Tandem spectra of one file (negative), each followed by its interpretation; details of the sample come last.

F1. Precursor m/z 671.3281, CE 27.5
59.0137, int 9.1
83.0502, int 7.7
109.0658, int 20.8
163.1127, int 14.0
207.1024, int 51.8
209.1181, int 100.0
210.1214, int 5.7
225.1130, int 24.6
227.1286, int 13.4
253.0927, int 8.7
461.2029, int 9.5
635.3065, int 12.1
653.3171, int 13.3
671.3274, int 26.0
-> Ion C33H51O14-, likely [M-H]- of C33H52O14; structure open.
Fragment ions: 59.0137: C2H3O2-; 83.0502: C5H7O-; 109.0658: C7H9O-; 163.1127: C11H15O-; 207.1024: C12H15O3-; 209.1181: C12H17O3-; 225.1130: C12H17O4-; 227.1286: C12H19O4-; 253.0927: C9H17O8-; 461.2029: C21H33O11-; 635.3065: C33H47O12- loss of 2 H2O; 653.3171: C33H49O13- loss of H2O; 671.3274: C33H51O14- precursor

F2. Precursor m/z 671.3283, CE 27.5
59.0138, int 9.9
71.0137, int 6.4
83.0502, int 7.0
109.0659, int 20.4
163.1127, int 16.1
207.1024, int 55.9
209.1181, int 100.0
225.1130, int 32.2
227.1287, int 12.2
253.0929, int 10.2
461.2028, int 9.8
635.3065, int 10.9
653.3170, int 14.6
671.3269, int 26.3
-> Ion C33H51O14-, likely [M-H]- of C33H52O14; structure open.
Fragment ions: 59.0138: C2H3O2-; 71.0137: C3H3O2-; 83.0502: C5H7O-; 109.0659: C7H9O-; 163.1127: C11H15O-; 207.1024: C12H15O3-; 209.1181: C12H17O3-; 225.1130: C12H17O4-; 227.1287: C12H19O4-; 253.0929: C9H17O8-; 461.2028: C21H33O11-; 635.3065: C33H47O12- loss of 2 H2O; 653.3170: C33H49O13- loss of H2O; 671.3269: C33H51O14- precursor

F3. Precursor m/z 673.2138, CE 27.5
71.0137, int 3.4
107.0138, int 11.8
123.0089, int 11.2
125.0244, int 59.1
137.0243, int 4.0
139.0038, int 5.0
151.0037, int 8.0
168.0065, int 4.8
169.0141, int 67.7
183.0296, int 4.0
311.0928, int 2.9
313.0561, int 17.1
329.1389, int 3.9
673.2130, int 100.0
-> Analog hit: Eucalmaidin B | CC(C)(O)C1CC=C(C(=O)OCC2OC(Oc3c(O)cc(C(=O)O)cc3O)C(O)C(O)C2O)CC1 | [M-H]- | delta +176.0473 | +C10H8O3. That gives C33H38O15 ([M-H]-). The link is tentative.
Fragment ions: 71.0137: C3H3O2-; 125.0244: C6H5O3-; 137.0243: C7H5O3-; 169.0141: C7H5O5-; 183.0296: C8H7O5-; 313.0561: C13H13O9-; 673.2130: C33H37O15- precursor

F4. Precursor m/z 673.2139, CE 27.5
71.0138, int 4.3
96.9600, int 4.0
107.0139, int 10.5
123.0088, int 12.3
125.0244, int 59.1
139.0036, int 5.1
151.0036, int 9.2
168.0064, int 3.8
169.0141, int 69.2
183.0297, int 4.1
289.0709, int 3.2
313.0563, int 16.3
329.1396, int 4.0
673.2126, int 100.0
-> Level 3: related to the [M-H]- ion of Eucalmaidin B, CC(C)(O)C1CC=C(C(=O)OCC2OC(Oc3c(O)cc(C(=O)O)cc3O)C(O)C(O)C2O)CC1, with +C10H8O3 (+176.0473 Da). That gives C33H38O15 ([M-H]-). The scaffold is a hypothesis.
Fragment ions: 71.0138: C3H3O2-; 125.0244: C6H5O3-; 169.0141: C7H5O5-; 183.0297: C8H7O5-; 313.0563: C13H13O9-; 673.2126: C33H37O15- precursor

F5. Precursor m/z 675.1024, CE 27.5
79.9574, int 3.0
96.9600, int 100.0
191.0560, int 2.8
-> Ion C30H27O16S-, likely [M-H]- of C30H28O16S; structure open.
Fragment ions: 96.9600: HO4S-

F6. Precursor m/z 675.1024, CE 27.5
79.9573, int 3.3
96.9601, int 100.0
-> Ion C30H27O16S-, likely [M-H]- of C30H28O16S; structure open.
Fragment ions: 96.9601: HO4S-

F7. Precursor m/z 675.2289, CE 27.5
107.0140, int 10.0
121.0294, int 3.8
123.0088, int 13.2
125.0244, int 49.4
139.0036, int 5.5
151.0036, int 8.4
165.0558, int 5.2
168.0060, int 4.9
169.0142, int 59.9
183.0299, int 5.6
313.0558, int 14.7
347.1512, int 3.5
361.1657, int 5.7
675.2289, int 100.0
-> Ion C33H39O15-, likely [M-H]- of C33H40O15; structure open.
Fragment ions: 121.0294: C7H5O2-; 125.0244: C6H5O3-; 165.0558: C9H9O3-; 169.0142: C7H5O5-; 183.0299: C8H7O5-; 347.1512: C19H23O6-; 361.1657: C20H25O6-; 675.2289: C33H39O15- precursor
Possible structures for C33H40O15 [M-H]- (probability): 0.12 COc1cc(CC(CO)C(CO)Cc2ccc(OC3OC(COC(=O)c4cc(O)c(O)c(O)c4)C(O)C(O)C3O)c(OC)c2)ccc1O (in silico); 0.88 something else

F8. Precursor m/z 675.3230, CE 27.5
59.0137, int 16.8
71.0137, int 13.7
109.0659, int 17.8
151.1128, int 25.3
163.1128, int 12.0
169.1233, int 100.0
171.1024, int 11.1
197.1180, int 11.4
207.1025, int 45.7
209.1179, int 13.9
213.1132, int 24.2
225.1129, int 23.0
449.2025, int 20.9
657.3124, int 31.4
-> Ion formula C32H51O15-; adduct and structure open.
Fragment ions: 59.0137: C2H3O2-; 71.0137: C3H3O2-; 109.0659: C7H9O-; 151.1128: C10H15O-; 163.1128: C11H15O-; 169.1233: C10H17O2-; 171.1024: C9H15O3-; 197.1180: C11H17O3-; 207.1025: C12H15O3-; 209.1179: C12H17O3-; 213.1132: C11H17O4-; 225.1129: C12H17O4-; 449.2025: C20H33O11-; 657.3124: C32H49O14- loss of H2O

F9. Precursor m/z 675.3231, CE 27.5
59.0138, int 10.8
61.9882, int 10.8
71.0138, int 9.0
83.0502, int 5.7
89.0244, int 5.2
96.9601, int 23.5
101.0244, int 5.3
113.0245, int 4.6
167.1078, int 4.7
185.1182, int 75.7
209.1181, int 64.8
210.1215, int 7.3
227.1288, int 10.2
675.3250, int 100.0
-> Ion formula C32H51O15-; adduct and structure open.
Fragment ions: 59.0138: C2H3O2-; 71.0138: C3H3O2-; 83.0502: C5H7O-; 89.0244: C3H5O3-; 101.0244: C4H5O3-; 113.0245: C5H5O3-; 167.1078: C10H15O2-; 185.1182: C10H17O3-; 209.1181: C12H17O3-; 227.1288: C12H19O4-; 675.3250: C32H51O15- precursor

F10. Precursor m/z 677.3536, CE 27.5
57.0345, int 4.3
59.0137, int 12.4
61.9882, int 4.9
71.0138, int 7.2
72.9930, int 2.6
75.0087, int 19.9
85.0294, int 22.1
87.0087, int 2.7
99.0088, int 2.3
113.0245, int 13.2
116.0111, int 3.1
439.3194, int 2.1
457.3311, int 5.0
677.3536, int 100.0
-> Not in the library, but it fragments like Monoglucuronylglycyrrhetinic acid (CC1(C(=O)O)CCC2(C)CCC3(C)C(=CC(=O)C4C5(C)CCC(OC6OC(C(=O)O)C(O)C(O)C6O)C(C)(C)C5CCC43C)C2C1) offset by +31.9898 = +O2. Ion C36H53O12-, neutral C36H54O12. Likely change: two more oxygens. The scaffold is a hypothesis.
Fragment ions: 57.0345: C3H5O-; 59.0137: C2H3O2-; 71.0138: C3H3O2-; 72.9930: C2HO3-; 75.0087: C2H3O3-; 85.0294: C4H5O2-; 87.0087: C3H3O3-; 99.0088: C4H3O3-; 113.0245: C5H5O3-; 677.3536: C36H53O12- precursor

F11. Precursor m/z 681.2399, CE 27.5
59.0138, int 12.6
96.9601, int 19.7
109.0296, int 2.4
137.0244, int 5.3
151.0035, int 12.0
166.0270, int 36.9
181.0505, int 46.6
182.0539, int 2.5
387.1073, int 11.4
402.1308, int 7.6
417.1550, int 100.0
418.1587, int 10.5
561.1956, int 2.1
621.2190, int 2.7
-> Ion C32H41O16-; neutral C32H42O16, RDBE 12; structure open.
Fragment ions: 59.0138: C2H3O2-; 137.0244: C7H5O3-; 166.0270: C8H6O4-•; 181.0505: C9H9O4-; 417.1550: C22H25O8-

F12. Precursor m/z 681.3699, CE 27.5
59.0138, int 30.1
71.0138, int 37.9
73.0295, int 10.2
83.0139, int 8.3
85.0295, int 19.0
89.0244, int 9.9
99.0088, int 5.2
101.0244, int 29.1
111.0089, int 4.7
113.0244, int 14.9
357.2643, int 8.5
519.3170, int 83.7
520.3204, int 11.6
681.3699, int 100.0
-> Ion C32H57O15-, likely [M-H]- of C32H58O15; structure open.
Fragment ions: 59.0138: C2H3O2-; 71.0138: C3H3O2-; 73.0295: C3H5O2-; 83.0139: C4H3O2-; 85.0295: C4H5O2-; 89.0244: C3H5O3-; 99.0088: C4H3O3-; 101.0244: C4H5O3-; 111.0089: C5H3O3-; 113.0244: C5H5O3-; 357.2643: C20H37O5-; 519.3170: C26H47O10-; 681.3699: C32H57O15- precursor

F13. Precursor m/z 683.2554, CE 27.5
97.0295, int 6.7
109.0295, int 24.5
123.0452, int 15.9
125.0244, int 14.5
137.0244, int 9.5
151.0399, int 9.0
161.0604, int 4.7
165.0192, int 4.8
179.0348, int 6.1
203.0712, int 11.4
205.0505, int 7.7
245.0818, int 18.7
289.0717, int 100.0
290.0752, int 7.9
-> Best ion formula, uncertain: C32H43O16-.
Fragment ions: 97.0295: C5H5O2-; 109.0295: C6H5O2-; 123.0452: C7H7O2-; 125.0244: C6H5O3-; 137.0244: C7H5O3-; 151.0399: C8H7O3-; 161.0604: C10H9O2-; 165.0192: C8H5O4-; 179.0348: C9H7O4-; 203.0712: C12H11O3-; 205.0505: C11H9O4-; 245.0818: C14H13O4-; 289.0717: C15H13O6-

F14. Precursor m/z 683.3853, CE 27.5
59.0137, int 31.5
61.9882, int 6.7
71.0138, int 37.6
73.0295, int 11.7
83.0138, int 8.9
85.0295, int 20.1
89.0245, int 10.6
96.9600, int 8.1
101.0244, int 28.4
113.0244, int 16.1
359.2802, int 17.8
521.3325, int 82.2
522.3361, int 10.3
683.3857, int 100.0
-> Ion C32H59O15-, likely [M-H]- of C32H60O15; structure open.
Fragment ions: 59.0137: C2H3O2-; 71.0138: C3H3O2-; 73.0295: C3H5O2-; 83.0138: C4H3O2-; 85.0295: C4H5O2-; 89.0245: C3H5O3-; 101.0244: C4H5O3-; 113.0244: C5H5O3-; 359.2802: C20H39O5-; 521.3325: C26H49O10-; 683.3857: C32H59O15- precursor

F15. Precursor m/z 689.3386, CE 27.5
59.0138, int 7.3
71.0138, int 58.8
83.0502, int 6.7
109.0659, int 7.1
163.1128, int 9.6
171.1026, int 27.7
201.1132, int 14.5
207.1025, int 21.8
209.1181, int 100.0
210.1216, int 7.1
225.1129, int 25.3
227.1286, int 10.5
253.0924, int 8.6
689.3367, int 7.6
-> Best ion formula, uncertain: C33H53O15-.
Fragment ions: 59.0138: C2H3O2-; 71.0138: C3H3O2-; 83.0502: C5H7O-; 109.0659: C7H9O-; 163.1128: C11H15O-; 171.1026: C9H15O3-; 201.1132: C10H17O4-; 207.1025: C12H15O3-; 209.1181: C12H17O3-; 225.1129: C12H17O4-; 227.1286: C12H19O4-; 253.0924: C9H17O8-; 689.3367: C33H53O15- precursor

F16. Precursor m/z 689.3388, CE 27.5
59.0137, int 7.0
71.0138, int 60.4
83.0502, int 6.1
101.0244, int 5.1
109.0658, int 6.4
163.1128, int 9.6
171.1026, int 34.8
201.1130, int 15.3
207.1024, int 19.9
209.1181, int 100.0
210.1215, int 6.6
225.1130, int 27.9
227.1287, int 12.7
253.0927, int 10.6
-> Best ion formula, uncertain: C33H53O15-.
Fragment ions: 59.0137: C2H3O2-; 71.0138: C3H3O2-; 83.0502: C5H7O-; 101.0244: C4H5O3-; 109.0658: C7H9O-; 163.1128: C11H15O-; 171.1026: C9H15O3-; 201.1130: C10H17O4-; 207.1024: C12H15O3-; 209.1181: C12H17O3-; 225.1130: C12H17O4-; 227.1287: C12H19O4-; 253.0927: C9H17O8-

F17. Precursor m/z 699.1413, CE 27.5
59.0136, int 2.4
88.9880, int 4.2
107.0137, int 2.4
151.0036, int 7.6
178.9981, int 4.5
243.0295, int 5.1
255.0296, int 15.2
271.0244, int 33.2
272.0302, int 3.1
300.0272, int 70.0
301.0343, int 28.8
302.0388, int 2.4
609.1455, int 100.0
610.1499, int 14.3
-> Ion C29H31O20-, likely [M+HCOO]- of C28H30O18; structure open. Likely class: Flavonoids.
Fragment ions: 88.9880: C2HO4-; 243.0295: C13H7O5-; 300.0272: C15H8O7-•; 609.1455: C27H29O16- loss of C2H2O4

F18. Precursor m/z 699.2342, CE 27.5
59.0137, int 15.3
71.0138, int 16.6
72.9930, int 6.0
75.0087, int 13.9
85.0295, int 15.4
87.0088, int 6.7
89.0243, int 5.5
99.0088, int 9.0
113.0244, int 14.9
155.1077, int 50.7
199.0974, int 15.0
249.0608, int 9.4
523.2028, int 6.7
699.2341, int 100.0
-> Ion formula C28H43O20-; adduct and structure open.
Fragment ions: 59.0137: C2H3O2-; 71.0138: C3H3O2-; 72.9930: C2HO3-; 75.0087: C2H3O3-; 85.0295: C4H5O2-; 87.0088: C3H3O3-; 89.0243: C3H5O3-; 99.0088: C4H3O3-; 113.0244: C5H5O3-; 155.1077: C9H15O2-; 199.0974: C10H15O4-; 523.2028: C22H35O14-; 699.2341: C28H43O20- precursor

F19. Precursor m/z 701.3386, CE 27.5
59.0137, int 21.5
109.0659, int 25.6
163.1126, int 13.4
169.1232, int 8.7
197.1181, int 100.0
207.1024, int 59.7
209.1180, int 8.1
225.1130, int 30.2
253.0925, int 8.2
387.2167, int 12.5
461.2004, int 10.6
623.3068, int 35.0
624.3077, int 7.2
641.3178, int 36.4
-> The ion is best explained as C37H43F2N8O4-.
Fragment ions: 59.0137: C2H3O2-; 109.0659: C7H9O-; 641.3178: C35H39F2N8O2- loss of C2H4O2

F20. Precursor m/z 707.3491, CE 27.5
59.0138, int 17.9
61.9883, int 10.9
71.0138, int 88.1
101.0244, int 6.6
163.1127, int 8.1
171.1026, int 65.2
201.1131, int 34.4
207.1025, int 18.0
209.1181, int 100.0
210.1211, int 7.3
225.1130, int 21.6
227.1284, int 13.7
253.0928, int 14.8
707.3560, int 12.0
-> Ion formula C33H55O16-; adduct and structure open.
Fragment ions: 59.0138: C2H3O2-; 71.0138: C3H3O2-; 101.0244: C4H5O3-; 163.1127: C11H15O-; 171.1026: C9H15O3-; 201.1131: C10H17O4-; 207.1025: C12H15O3-; 209.1181: C12H17O3-; 225.1130: C12H17O4-; 227.1284: C12H19O4-; 253.0928: C9H17O8-; 707.3560: C33H55O16- precursor

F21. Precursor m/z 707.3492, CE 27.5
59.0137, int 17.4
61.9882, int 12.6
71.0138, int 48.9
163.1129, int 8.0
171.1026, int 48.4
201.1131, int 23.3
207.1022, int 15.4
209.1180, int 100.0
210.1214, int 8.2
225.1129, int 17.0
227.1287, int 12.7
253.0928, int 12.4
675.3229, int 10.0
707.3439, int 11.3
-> Ion formula C33H55O16-; adduct and structure open.
Fragment ions: 59.0137: C2H3O2-; 71.0138: C3H3O2-; 163.1129: C11H15O-; 171.1026: C9H15O3-; 201.1131: C10H17O4-; 207.1022: C12H15O3-; 209.1180: C12H17O3-; 225.1129: C12H17O4-; 227.1287: C12H19O4-; 253.0928: C9H17O8-; 675.3229: C32H51O15- loss of CH4O; 707.3439: C33H55O16- precursor

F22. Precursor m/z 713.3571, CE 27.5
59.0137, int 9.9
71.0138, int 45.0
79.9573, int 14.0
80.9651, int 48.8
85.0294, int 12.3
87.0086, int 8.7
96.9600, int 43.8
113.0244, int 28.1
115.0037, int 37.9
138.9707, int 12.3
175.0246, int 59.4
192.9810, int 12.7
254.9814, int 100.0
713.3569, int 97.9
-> Ion C36H57O12S-, likely [M-H]- of C36H58O12S; structure open.
Fragment ions: 59.0137: C2H3O2-; 71.0138: C3H3O2-; 80.9651: HO3S-; 85.0294: C4H5O2-; 87.0086: C3H3O3-; 96.9600: HO4S-; 113.0244: C5H5O3-; 115.0037: C4H3O4-; 138.9707: C2H3O5S-; 175.0246: C6H7O6-; 192.9810: C5H5O6S-; 254.9814: C6H7O9S-; 713.3569: C36H57O12S- precursor

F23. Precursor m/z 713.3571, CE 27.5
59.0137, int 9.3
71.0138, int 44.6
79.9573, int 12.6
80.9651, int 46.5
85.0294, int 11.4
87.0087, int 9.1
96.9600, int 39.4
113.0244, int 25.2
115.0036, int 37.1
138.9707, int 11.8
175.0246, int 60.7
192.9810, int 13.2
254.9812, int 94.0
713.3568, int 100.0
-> Ion C36H57O12S-, likely [M-H]- of C36H58O12S; structure open.
Fragment ions: 59.0137: C2H3O2-; 71.0138: C3H3O2-; 80.9651: HO3S-; 85.0294: C4H5O2-; 87.0087: C3H3O3-; 96.9600: HO4S-; 113.0244: C5H5O3-; 115.0036: C4H3O4-; 138.9707: C2H3O5S-; 175.0246: C6H7O6-; 192.9810: C5H5O6S-; 254.9812: C6H7O9S-; 713.3568: C36H57O12S- precursor

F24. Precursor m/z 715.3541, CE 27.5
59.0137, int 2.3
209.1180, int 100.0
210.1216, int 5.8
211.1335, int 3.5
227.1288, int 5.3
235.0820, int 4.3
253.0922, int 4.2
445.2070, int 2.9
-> Ion C38H45F2N8O4-; neutral C38H46F2N8O4, RDBE 19; structure open.

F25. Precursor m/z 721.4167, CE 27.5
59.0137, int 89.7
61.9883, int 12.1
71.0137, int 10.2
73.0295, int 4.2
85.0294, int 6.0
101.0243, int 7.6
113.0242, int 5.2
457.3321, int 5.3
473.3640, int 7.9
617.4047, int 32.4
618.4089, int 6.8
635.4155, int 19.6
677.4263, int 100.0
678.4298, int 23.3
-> Ion formula C39H61O12-; adduct and structure open.
Fragment ions: 59.0137: C2H3O2-; 71.0137: C3H3O2-; 73.0295: C3H5O2-; 85.0294: C4H5O2-; 101.0243: C4H5O3-; 113.0242: C5H5O3-; 457.3321: C29H45O4-; 473.3640: C30H49O4-; 635.4155: C36H59O9- loss of C3H2O3; 677.4263: C38H61O10- loss of CO2

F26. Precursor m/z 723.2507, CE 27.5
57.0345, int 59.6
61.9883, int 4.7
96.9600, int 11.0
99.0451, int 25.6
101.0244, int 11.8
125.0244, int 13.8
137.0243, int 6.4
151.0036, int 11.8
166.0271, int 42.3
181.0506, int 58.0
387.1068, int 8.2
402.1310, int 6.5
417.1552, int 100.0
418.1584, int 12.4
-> Ion C34H43O17-, likely [M-H]- of C34H44O17; structure open. Likely class: Lignan glycosides.
Fragment ions: 57.0345: C3H5O-; 99.0451: C5H7O2-; 101.0244: C4H5O3-; 125.0244: C6H5O3-; 137.0243: C7H5O3-; 166.0271: C8H6O4-•; 181.0506: C9H9O4-; 417.1552: C22H25O8-
Possible structures for C34H44O17 [M-H]- (probability): 0.20 COc1cc(C2OCC3C(c4cc(OC)c(OC5OC(COC(=O)CC(C)(O)CC(=O)O)C(O)C(O)C5O)c(OC)c4)OCC23)cc(OC)c1O; 0.80 something else

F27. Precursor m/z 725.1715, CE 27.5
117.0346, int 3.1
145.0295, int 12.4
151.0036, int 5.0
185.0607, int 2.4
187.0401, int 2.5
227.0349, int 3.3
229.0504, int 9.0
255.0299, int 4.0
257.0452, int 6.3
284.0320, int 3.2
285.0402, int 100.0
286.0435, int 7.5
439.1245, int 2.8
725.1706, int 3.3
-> Level 3: related to the [M-H]- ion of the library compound, O=C(C=Cc1ccc(O)cc1)OC1C(Oc2c(-c3ccc(O)cc3)oc3cc(OC4OC(CO)C(O)C(O)C4O)cc(O)c3c2=O)OC(CO)C(O)C1O, with -CH2O (-30.0106 Da). That gives C35H34O17 ([M-H]-). The formula is firmer than the structure.
Fragment ions: 117.0346: C8H5O-; 145.0295: C9H5O2-; 185.0607: C12H9O2-; 187.0401: C11H7O3-; 227.0349: C13H7O4-; 229.0504: C13H9O4-; 257.0452: C14H9O5-; 285.0402: C15H9O6-; 725.1706: C35H33O17- precursor

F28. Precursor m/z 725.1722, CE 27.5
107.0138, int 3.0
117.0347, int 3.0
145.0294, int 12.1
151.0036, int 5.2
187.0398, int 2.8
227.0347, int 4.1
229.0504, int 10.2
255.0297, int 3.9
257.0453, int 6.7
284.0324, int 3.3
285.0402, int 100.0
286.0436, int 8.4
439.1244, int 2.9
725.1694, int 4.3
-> Ion C35H33O17-, likely [M-H]- of C35H34O17; structure open. Likely class: Flavonoids.
Fragment ions: 145.0294: C9H5O2-; 227.0347: C13H7O4-; 229.0504: C13H9O4-; 257.0453: C14H9O5-; 285.0402: C15H9O6-; 725.1694: C35H33O17- precursor

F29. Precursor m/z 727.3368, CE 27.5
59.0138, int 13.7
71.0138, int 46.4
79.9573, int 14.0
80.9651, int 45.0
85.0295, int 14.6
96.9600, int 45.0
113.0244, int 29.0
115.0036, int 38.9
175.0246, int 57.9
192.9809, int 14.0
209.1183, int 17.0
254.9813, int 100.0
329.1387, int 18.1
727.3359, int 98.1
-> Ion C36H55O13S-, likely [M-H]- of C36H56O13S; structure open.
Fragment ions: 59.0138: C2H3O2-; 71.0138: C3H3O2-; 80.9651: HO3S-; 85.0295: C4H5O2-; 96.9600: HO4S-; 113.0244: C5H5O3-; 115.0036: C4H3O4-; 175.0246: C6H7O6-; 192.9809: C5H5O6S-; 209.1183: C12H17O3-; 254.9813: C6H7O9S-; 329.1387: C23H21S-; 727.3359: C36H55O13S- precursor

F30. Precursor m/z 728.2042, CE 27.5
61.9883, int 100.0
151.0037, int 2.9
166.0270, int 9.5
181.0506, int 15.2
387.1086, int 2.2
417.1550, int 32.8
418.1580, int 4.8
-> Formula only (level 4): ion C31H38NO19-; adduct uncertain.
Fragment ions: 181.0506: C9H9O4-; 417.1550: C22H25O8-

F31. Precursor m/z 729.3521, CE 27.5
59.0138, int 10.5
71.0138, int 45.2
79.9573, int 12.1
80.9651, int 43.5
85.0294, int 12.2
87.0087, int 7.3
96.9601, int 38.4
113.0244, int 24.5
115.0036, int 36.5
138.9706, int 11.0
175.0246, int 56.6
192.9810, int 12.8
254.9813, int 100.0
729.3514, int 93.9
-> Ion C36H57O13S-, likely [M-H]- of C36H58O13S; structure open.
Fragment ions: 59.0138: C2H3O2-; 71.0138: C3H3O2-; 80.9651: HO3S-; 85.0294: C4H5O2-; 87.0087: C3H3O3-; 96.9601: HO4S-; 113.0244: C5H5O3-; 115.0036: C4H3O4-; 138.9706: C2H3O5S-; 175.0246: C6H7O6-; 192.9810: C5H5O6S-; 254.9813: C6H7O9S-; 729.3514: C36H57O13S- precursor

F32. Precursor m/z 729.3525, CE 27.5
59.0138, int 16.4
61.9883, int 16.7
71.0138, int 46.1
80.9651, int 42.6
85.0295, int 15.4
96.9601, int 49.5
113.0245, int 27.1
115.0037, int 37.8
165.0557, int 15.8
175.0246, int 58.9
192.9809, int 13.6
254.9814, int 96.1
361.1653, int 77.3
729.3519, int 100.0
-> Ion formula C36H57O13S-; adduct and structure open.
Fragment ions: 59.0138: C2H3O2-; 71.0138: C3H3O2-; 80.9651: HO3S-; 85.0295: C4H5O2-; 96.9601: HO4S-; 113.0245: C5H5O3-; 115.0037: C4H3O4-; 165.0557: C9H9O3-; 175.0246: C6H7O6-; 192.9809: C5H5O6S-; 254.9814: C6H7O9S-; 729.3519: C36H57O13S- precursor

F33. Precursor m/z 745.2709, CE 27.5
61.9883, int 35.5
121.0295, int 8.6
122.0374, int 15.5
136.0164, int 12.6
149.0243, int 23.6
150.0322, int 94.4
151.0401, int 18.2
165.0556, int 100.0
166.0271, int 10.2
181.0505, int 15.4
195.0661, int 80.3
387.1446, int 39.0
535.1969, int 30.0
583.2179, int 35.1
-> Ion formula C37H45O16-; adduct and structure open.
Fragment ions: 121.0295: C7H5O2-; 122.0374: C7H6O2-•; 136.0164: C7H4O3-•; 149.0243: C8H5O3-; 150.0322: C8H6O3-•; 151.0401: C8H7O3-; 165.0556: C9H9O3-; 166.0271: C8H6O4-•; 181.0505: C9H9O4-; 195.0661: C10H11O4-; 387.1446: C21H23O7-; 535.1969: C30H31O9-; 583.2179: C31H35O11-

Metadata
Source given for the study: Camellia sinensis
Instrument: Q Exactive
Project: Reference metabolome of Camellia sinensis, several tissues, redundant spectra removed
